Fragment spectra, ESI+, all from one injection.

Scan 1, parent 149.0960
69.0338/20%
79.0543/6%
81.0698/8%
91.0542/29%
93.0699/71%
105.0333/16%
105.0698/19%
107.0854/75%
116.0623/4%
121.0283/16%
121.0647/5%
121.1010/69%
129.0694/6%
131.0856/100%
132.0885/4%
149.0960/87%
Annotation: Composition C10H13O+; not identified further. Confidence 1.00. Elutes at 6.1 min.
Peak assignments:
69.0338 C4H5O+ (loss of C6H8)
79.0543 C6H7+ (loss of C4H6O)
81.0698 C6H9+ (loss of C4H4O)
91.0542 C7H7+ (loss of C3H6O)
93.0699 C7H9+ (loss of C3H4O)
105.0333 C7H5O+ (loss of C3H8)
105.0698 C8H9+ (loss of C2H4O)
107.0854 C8H11+ (loss of C2H2O)
121.0647 C8H9O+ (loss of C2H4)
121.1010 C9H13+ (loss of CO)
131.0856 C10H11+ (loss of H2O)
149.0960 C10H13O+ precursor

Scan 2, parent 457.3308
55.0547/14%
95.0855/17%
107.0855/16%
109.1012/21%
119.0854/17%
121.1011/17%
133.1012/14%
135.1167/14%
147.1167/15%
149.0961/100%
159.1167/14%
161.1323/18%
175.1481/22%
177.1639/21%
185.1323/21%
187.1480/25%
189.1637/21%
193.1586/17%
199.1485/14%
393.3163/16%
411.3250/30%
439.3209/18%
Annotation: Level 3: related to the [M+H]+ ion of Betulonic acid, C=C(C)C1CCC2(C(=O)O)CCC3(C)C(CCC4C5(C)CCC(=O)C(C)(C)C5CCC43C)C12, with +O -CH2 (+1.9793 Da). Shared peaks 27, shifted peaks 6. Ion C29H45O4+, neutral C29H44O4. The scaffold is a hypothesis. Elutes at 6.1 min.
Peak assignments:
95.0855 C7H11+
107.0855 C8H11+
109.1012 C8H13+
119.0854 C9H11+
121.1011 C9H13+
133.1012 C10H13+
135.1167 C10H15+
147.1167 C11H15+
149.0961 C10H13O+
159.1167 C12H15+
161.1323 C12H17+
175.1481 C13H19+
177.1639 C13H21+
185.1323 C14H17+
187.1480 C14H19+
189.1637 C14H21+
193.1586 C13H21O+
393.3163 C28H41O+ (loss of CH2O2 + H2O)
411.3250 C28H43O2+ (loss of CH2O2)
439.3209 C29H43O3+ (loss of H2O)

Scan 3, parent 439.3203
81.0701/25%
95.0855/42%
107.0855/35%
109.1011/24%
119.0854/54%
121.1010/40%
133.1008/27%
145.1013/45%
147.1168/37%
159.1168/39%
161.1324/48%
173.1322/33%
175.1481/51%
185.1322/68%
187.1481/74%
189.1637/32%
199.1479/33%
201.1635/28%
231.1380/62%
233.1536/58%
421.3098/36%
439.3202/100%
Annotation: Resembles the [M+H-H2O]+ spectrum of 3-Hydroxy-11-ursen-28,13-olide (CC1CCC23CCC4(C)C5(C)CCC6C(C)(C)C(O)CCC6(C)C5C=CC4(OC2=O)C3C1C, m/z 437.3414); the precursor differs by +O -CH2. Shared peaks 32, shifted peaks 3. That gives C29H43O3+. The link is tentative. Possibly an in-source product of scan 2. Elutes at 6.1 min.
Peak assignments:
81.0701 C6H9+
95.0855 C7H11+
107.0855 C8H11+
109.1011 C8H13+
119.0854 C9H11+
121.1010 C9H13+
133.1008 C10H13+
145.1013 C11H13+
147.1168 C11H15+
159.1168 C12H15+
161.1324 C12H17+
173.1322 C13H17+
175.1481 C13H19+
185.1322 C14H17+
187.1481 C14H19+
189.1637 C14H21+
199.1479 C15H19+
201.1635 C15H21+
231.1380 C15H19O2+
439.3202 C29H43O3+ precursor

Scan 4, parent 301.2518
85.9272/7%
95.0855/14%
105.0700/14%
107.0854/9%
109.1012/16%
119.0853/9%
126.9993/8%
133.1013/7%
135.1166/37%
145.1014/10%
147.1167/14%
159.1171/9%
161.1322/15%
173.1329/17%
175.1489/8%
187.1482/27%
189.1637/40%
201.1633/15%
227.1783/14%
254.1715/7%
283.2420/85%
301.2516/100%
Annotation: Composition C21H33O+; not identified further. Confidence 1.00. Elutes at 6.1 min.
Peak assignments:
95.0855 C7H11+
105.0700 C8H9+
107.0854 C8H11+
109.1012 C8H13+
119.0853 C9H11+
133.1013 C10H13+
135.1166 C10H15+
145.1014 C11H13+
147.1167 C11H15+
159.1171 C12H15+
161.1322 C12H17+
173.1329 C13H17+
175.1489 C13H19+
187.1482 C14H19+
189.1637 C14H21+
201.1633 C15H21+
227.1783 C17H23+ (loss of C4H10O)
283.2420 C21H31+ (loss of H2O)
301.2516 C21H33O+ precursor

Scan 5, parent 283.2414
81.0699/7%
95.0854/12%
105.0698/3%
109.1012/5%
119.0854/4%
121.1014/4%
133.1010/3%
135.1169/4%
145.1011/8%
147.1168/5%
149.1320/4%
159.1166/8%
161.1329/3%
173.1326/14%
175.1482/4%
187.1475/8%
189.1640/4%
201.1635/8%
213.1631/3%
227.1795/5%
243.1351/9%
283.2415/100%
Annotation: Composition C21H31+; not identified further. Confidence 0.95. Elutes at 6.1 min.
Peak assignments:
81.0699 C6H9+
95.0854 C7H11+
105.0698 C8H9+
109.1012 C8H13+
119.0854 C9H11+
121.1014 C9H13+
133.1010 C10H13+
135.1169 C10H15+
145.1011 C11H13+
147.1168 C11H15+
149.1320 C11H17+
159.1166 C12H15+
161.1329 C12H17+
173.1326 C13H17+
175.1482 C13H19+
187.1475 C14H19+ (loss of C7H12)
189.1640 C14H21+ (loss of C7H10)
201.1635 C15H21+ (loss of C6H10)
213.1631 C16H21+ (loss of C5H10)
227.1795 C17H23+ (loss of C4H8)
283.2415 C21H31+ precursor
Candidates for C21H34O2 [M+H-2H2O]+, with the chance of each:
C=CC1CCC2C3C(O)CC4CC(O)CCC4(C)C3CCC12C (0.16)
C=CC1CCC2C3CCC4CC(O)CCC4(C)C3CC(O)C12C (0.09)
something else (0.75)

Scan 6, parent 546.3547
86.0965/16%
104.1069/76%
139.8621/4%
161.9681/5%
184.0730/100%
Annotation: [M+H]+ of LPC 20:3, C28H52NO7P (rule-based lipid annotation). Elutes at 6.2 min.
Peak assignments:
86.0965 C5H12N+
104.1069 C5H14NO+
184.0730 C5H15NO4P+

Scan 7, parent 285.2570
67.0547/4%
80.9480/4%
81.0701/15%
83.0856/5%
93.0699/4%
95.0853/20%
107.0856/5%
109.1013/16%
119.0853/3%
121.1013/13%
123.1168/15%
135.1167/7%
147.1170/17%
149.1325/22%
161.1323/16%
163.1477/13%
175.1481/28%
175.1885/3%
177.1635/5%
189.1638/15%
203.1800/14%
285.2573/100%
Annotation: Composition C21H33+; not identified further. Confidence 1.00. Elutes at 6.3 min.
Peak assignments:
67.0547 C5H7+
81.0701 C6H9+
83.0856 C6H11+
93.0699 C7H9+
95.0853 C7H11+
107.0856 C8H11+
109.1013 C8H13+
119.0853 C9H11+
121.1013 C9H13+
123.1168 C9H15+
135.1167 C10H15+
147.1170 C11H15+
149.1325 C11H17+
161.1323 C12H17+
163.1477 C12H19+
175.1481 C13H19+
177.1635 C13H21+
189.1638 C14H21+ (loss of C7H12)
203.1800 C15H23+ (loss of C6H10)
285.2573 C21H33+ precursor
Candidates, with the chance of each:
pregnanediol, CC(O)C1CCC2C3CCC4CC(O)CCC4(C)C3CCC12C as [M+H-2H2O]+ (0.46)
5alpha-pregnene-3beta-ol, C=CC1CCC2C3CCC4CC(O)CCC4(C)C3CCC12C as [M+H-H2O]+ (0.04)
something else (0.50)

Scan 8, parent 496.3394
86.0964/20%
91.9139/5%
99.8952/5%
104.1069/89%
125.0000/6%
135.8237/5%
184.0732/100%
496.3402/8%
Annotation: lysophosphatidylcholine; LPC 16:0; C24H50NO7P; [M+H]+. Branching and the place of the chain on the backbone are not determined. Elutes at 6.3 min.
Peak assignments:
86.0964 C5H12N+
104.1069 C5H14NO+
125.0000 C2H6O4P+
184.0732 C5H15NO4P+
496.3402 C24H51NO7P+ precursor

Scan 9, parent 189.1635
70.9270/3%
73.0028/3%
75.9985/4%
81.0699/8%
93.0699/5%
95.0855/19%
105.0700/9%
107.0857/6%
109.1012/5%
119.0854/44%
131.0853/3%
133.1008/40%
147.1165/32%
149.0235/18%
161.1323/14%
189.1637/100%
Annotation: Composition C14H21+; not identified further. Confidence 1.00. Elutes at 6.3 min.
Peak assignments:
81.0699 C6H9+
93.0699 C7H9+ (loss of C7H12)
95.0855 C7H11+ (loss of C7H10)
105.0700 C8H9+ (loss of C6H12)
107.0857 C8H11+ (loss of C6H10)
109.1012 C8H13+ (loss of C6H8)
119.0854 C9H11+ (loss of C5H10)
131.0853 C10H11+ (loss of C4H10)
133.1008 C10H13+ (loss of C4H8)
147.1165 C11H15+ (loss of C3H6)
161.1323 C12H17+ (loss of C2H4)
189.1637 C14H21+ precursor

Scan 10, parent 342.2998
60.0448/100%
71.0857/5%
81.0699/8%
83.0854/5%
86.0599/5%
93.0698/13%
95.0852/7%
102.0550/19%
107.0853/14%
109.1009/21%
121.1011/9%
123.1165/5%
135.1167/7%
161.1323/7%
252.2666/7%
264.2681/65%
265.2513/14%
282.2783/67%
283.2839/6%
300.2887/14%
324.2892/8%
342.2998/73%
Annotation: Composition C20H40NO3+; not identified further. Confidence 1.00. Elutes at 6.4 min.
Peak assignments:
60.0448 C2H6NO+
71.0857 C5H11+
81.0699 C6H9+
83.0854 C6H11+
86.0599 C4H8NO+
93.0698 C7H9+
95.0852 C7H11+
102.0550 C4H8NO2+
107.0853 C8H11+
109.1009 C8H13+
121.1011 C9H13+
123.1165 C9H15+
135.1167 C10H15+
161.1323 C12H17+
264.2681 C18H34N+ (loss of C2H6O3)
282.2783 C18H36NO+ (loss of C2H4O2)
300.2887 C18H38NO2+ (loss of C2H2O)
324.2892 C20H38NO2+ (loss of H2O)
342.2998 C20H40NO3+ precursor

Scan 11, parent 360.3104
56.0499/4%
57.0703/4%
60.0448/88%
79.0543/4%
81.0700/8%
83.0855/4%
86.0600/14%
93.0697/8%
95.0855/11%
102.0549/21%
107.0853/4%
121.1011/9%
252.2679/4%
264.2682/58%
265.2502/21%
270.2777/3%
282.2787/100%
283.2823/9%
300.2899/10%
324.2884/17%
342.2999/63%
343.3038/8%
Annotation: Cer 20:0;O3, C20H41NO4, [M+H]+ (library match). Elutes at 6.4 min.
Peak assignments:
56.0499 C3H6N+
57.0703 C4H9+
60.0448 C2H6NO+
79.0543 C6H7+
81.0700 C6H9+
83.0855 C6H11+
86.0600 C4H8NO+
93.0697 C7H9+
95.0855 C7H11+
102.0549 C4H8NO2+
107.0853 C8H11+
121.1011 C9H13+
252.2679 C17H34N+
264.2682 C18H34N+ (loss of C2H8O4)
282.2787 C18H36NO+ (loss of C2H6O3)
300.2899 C18H38NO2+ (loss of C2H4O2)
324.2884 C20H38NO2+ (loss of 2 H2O)
342.2999 C20H40NO3+ (loss of H2O)

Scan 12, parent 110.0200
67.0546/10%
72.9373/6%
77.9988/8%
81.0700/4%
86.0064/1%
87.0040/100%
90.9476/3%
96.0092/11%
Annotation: No confident match or formula. Elutes at 6.4 min.

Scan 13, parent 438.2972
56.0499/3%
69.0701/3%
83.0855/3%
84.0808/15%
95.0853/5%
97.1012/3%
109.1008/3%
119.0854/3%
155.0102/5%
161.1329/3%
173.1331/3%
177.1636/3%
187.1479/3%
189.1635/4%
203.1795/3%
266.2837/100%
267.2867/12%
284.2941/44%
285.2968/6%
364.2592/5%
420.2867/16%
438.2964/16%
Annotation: [M+H]+ of C21H44NO6P. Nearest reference: LPE O-16:1; the fit is partial. Elutes at 6.4 min.
Peak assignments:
83.0855 C6H11+
84.0808 C5H10N+
95.0853 C7H11+
97.1012 C7H13+
155.0102 C3H8O5P+
266.2837 C18H36N+
284.2941 C18H38NO+
420.2867 C21H43NO5P+ (loss of H2O)
438.2964 C21H45NO6P+ precursor

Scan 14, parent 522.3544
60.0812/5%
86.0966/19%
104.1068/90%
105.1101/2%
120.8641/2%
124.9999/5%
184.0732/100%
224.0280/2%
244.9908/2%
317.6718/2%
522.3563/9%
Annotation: Lipid: LPC 18:1 (C26H52NO7P, [M+H]+). Elutes at 6.4 min.
Peak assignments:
60.0812 C3H10N+
86.0966 C5H12N+
104.1068 C5H14NO+
124.9999 C2H6O4P+
184.0732 C5H15NO4P+
522.3563 C26H53NO7P+ precursor

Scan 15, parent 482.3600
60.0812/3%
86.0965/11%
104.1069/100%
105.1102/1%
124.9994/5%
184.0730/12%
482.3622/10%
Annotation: LPC O-16:0, C24H52NO6P, [M+H]+ (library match). Elutes at 6.4 min.
Peak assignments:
60.0812 C3H10N+
86.0965 C5H12N+
104.1069 C5H14NO+
124.9994 C2H6O4P+
184.0730 C5H15NO4P+
482.3622 C24H53NO6P+ precursor

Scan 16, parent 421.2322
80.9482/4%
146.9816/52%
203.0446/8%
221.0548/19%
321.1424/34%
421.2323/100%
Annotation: Likely formula C18H39O7P ([M+Na]+, ion C18H39NaO7P+). Class: Organic phosphoric acids and derivatives. Confidence 1.00. Elutes at 6.5 min.
Peak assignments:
146.9816 C2H5NaO4P+
203.0446 C6H13NaO4P+
221.0548 C6H15NaO5P+
321.1424 C12H27NaO6P+
421.2323 C18H39NaO7P+ precursor
Candidates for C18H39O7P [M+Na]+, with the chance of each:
Tri(butoxyethyl)phosphate, CCCCOCCOP(=O)(OCCOCCCC)OCCOCCCC (0.17)
something else (0.83)

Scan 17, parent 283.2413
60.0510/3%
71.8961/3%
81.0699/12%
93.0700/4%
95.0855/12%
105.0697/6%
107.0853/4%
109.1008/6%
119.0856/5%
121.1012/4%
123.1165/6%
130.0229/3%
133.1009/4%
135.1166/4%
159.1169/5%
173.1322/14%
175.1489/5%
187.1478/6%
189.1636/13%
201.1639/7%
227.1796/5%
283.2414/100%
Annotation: Composition C21H31+; not identified further. Confidence 0.99. Elutes at 6.6 min.
Peak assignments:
81.0699 C6H9+
93.0700 C7H9+
95.0855 C7H11+
105.0697 C8H9+
107.0853 C8H11+
109.1008 C8H13+
119.0856 C9H11+
121.1012 C9H13+
123.1165 C9H15+
133.1009 C10H13+
135.1166 C10H15+
159.1169 C12H15+
173.1322 C13H17+
175.1489 C13H19+
187.1478 C14H19+ (loss of C7H12)
189.1636 C14H21+ (loss of C7H10)
201.1639 C15H21+ (loss of C6H10)
227.1796 C17H23+ (loss of C4H8)
283.2414 C21H31+ precursor

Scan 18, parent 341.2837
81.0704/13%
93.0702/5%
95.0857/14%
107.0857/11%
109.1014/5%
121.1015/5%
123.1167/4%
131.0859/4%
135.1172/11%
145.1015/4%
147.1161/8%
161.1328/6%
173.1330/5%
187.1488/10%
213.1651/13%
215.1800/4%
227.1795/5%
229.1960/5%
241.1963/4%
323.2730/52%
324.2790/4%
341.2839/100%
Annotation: Composition C24H37O+; not identified further. Class: Steroids and steroid derivatives. Confidence 1.00. Elutes at 6.6 min.
Peak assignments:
81.0704 C6H9+
93.0702 C7H9+
95.0857 C7H11+
107.0857 C8H11+
109.1014 C8H13+
121.1015 C9H13+
123.1167 C9H15+
131.0859 C10H11+
135.1172 C10H15+
145.1015 C11H13+
147.1161 C11H15+
161.1328 C12H17+
173.1330 C13H17+
187.1488 C14H19+
215.1800 C16H23+
227.1795 C17H23+
323.2730 C24H35+ (loss of H2O)
341.2839 C24H37O+ precursor

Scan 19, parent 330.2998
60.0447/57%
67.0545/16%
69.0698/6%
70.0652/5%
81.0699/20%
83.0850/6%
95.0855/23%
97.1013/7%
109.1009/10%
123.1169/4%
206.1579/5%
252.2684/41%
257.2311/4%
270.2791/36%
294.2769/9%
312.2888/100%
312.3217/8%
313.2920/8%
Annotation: Likely formula C19H39NO3 ([M+H]+, ion C19H40NO3+). Class: Sphingolipids. Confidence 0.99. Elutes at 6.6 min.
Peak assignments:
60.0447 C2H6NO+
67.0545 C5H7+
69.0698 C5H9+
70.0652 C4H8N+
81.0699 C6H9+
83.0850 C6H11+
95.0855 C7H11+
97.1013 C7H13+
109.1009 C8H13+
123.1169 C9H15+
252.2684 C17H34N+ (loss of C2H6O3)
270.2791 C17H36NO+ (loss of C2H4O2)
312.2888 C19H38NO2+ (loss of H2O)

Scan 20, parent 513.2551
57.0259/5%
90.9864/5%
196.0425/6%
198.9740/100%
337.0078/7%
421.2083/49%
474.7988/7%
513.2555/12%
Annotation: Unassigned. Elutes at 6.7 min.

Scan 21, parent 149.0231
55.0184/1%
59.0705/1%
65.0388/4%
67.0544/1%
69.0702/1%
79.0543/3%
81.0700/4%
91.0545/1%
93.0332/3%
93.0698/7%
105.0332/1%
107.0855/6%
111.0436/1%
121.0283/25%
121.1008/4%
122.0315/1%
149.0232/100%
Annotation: Composition C8H5O3+; not identified further. Confidence 1.00. Elutes at 6.7 min.
Peak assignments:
65.0388 C5H5+ (loss of C3O3)
93.0332 C6H5O+ (loss of C2O2)
121.0283 C7H5O2+ (loss of CO)
149.0232 C8H5O3+ precursor

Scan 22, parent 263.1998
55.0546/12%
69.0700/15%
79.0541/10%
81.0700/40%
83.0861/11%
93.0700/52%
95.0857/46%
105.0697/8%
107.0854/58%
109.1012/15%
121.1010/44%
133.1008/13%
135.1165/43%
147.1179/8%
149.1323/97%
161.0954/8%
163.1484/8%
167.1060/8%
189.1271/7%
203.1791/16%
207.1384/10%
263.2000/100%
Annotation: Composition C17H27O2+; not identified further. Confidence 1.00. Elutes at 6.7 min.
Peak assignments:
55.0546 C4H7+
69.0700 C5H9+
79.0541 C6H7+
81.0700 C6H9+
83.0861 C6H11+
93.0700 C7H9+
95.0857 C7H11+
105.0697 C8H9+
107.0854 C8H11+
109.1012 C8H13+
121.1010 C9H13+
133.1008 C10H13+
135.1165 C10H15+
149.1323 C11H17+
161.0954 C11H13O+
163.1484 C12H19+
167.1060 C10H15O2+ (loss of C7H12)
189.1271 C13H17O+ (loss of C4H10O)
203.1791 C15H23+ (loss of C2H4O2)
207.1384 C13H19O2+ (loss of C4H8)
263.2000 C17H27O2+ precursor

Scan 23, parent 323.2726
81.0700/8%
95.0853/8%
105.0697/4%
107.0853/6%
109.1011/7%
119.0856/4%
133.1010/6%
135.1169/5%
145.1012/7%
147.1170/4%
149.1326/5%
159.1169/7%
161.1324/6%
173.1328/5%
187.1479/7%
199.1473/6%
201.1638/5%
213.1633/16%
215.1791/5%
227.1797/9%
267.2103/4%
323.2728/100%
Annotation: Composition C24H35+; not identified further. Confidence 0.94. Elutes at 6.7 min.
Peak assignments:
81.0700 C6H9+
95.0853 C7H11+
105.0697 C8H9+
107.0853 C8H11+
109.1011 C8H13+
119.0856 C9H11+
133.1010 C10H13+
135.1169 C10H15+
145.1012 C11H13+
147.1170 C11H15+
149.1326 C11H17+
159.1169 C12H15+
161.1324 C12H17+
173.1328 C13H17+
187.1479 C14H19+
199.1473 C15H19+
201.1638 C15H21+
213.1633 C16H21+
215.1791 C16H23+
227.1797 C17H23+ (loss of C7H12)
267.2103 C20H27+ (loss of C4H8)
323.2728 C24H35+ precursor

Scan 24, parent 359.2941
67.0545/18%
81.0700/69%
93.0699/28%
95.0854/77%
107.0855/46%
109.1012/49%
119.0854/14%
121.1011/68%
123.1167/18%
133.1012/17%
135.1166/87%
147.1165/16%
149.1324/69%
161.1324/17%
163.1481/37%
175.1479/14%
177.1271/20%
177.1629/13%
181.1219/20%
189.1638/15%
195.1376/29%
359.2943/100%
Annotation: Neutral formula C24H40O3 ([M+H-H2O]+); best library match Lithocholic acid, SMILES CC(CCC(=O)O)C1CCC2C3CCC4CC(O)CCC4(C)C3CCC12C. Elutes at 6.8 min.
Peak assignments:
67.0545 C5H7+
81.0700 C6H9+
93.0699 C7H9+
95.0854 C7H11+
107.0855 C8H11+
109.1012 C8H13+
119.0854 C9H11+
121.1011 C9H13+
123.1167 C9H15+
133.1012 C10H13+
135.1166 C10H15+
147.1165 C11H15+
149.1324 C11H17+
161.1324 C12H17+
163.1481 C12H19+
175.1479 C13H19+
177.1271 C12H17O+
177.1629 C13H21+
181.1219 C11H17O2+
189.1638 C14H21+
195.1376 C12H19O2+
359.2943 C24H39O2+ precursor

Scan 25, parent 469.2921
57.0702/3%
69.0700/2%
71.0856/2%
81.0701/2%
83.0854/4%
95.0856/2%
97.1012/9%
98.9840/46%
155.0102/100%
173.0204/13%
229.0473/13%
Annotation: [M+H]+ of LPG O-16:1, C22H45O8P. Confidence 0.92. Elutes at 6.8 min.
Peak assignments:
97.1012 C7H13+
98.9840 H4O4P+
155.0102 C3H8O5P+
173.0204 C3H10O6P+
229.0473 C6H14O7P+

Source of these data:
Source: Rattus norvegicus
Instrument: Q Exactive
Sample: setting: site MI; method: C18 reverse phase, positive mode, Q Exactive; extract: 50% MeOH; material: cecum
Study: CMI - SEED - Cecum Metabolomics
